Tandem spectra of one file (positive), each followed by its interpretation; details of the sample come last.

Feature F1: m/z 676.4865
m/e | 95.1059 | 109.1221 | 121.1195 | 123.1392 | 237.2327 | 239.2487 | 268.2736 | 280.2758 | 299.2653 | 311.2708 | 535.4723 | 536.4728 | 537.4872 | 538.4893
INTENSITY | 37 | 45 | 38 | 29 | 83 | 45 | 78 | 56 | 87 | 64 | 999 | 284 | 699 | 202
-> Composition C36H71NO8P+; not identified further. Likely class: Glycerophospholipids. (p = 0.95). Elutes at 571 s.
Peaks:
  535.4723 C34H63O4+

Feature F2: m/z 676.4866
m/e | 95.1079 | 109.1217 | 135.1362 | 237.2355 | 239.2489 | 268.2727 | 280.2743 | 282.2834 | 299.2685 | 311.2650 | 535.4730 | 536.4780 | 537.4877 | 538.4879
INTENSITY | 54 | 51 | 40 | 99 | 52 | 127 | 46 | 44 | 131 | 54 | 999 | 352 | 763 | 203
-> C36H71NO8P+; most likely C36H70NO8P as [M+H]+. No structure assigned. Likely class: Glycerophospholipids. (p = 0.93). Elutes at 579 s.
Peaks:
  282.2834 C18H36NO+
  535.4730 C34H63O4+
  538.4879 C33H64NO4+

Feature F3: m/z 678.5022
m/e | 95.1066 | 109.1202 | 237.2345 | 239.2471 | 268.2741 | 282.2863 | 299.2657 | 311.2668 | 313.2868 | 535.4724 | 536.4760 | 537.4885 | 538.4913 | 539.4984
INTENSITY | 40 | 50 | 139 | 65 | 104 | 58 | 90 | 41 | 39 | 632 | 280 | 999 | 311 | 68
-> Composition C36H73NO8P+; not identified further. Likely class: Glycerophospholipids. (p = 0.98). Elutes at 616 s.
Peaks:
  537.4885 C34H65O4+

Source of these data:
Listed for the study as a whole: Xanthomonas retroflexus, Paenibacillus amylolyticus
Acquired on: microTOF LC
Time: 48 h
Extract: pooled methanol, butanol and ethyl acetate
Medium: 50% tryptic soy agar
Project: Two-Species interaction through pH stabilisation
Keywords: Metabolomics, Bacteria
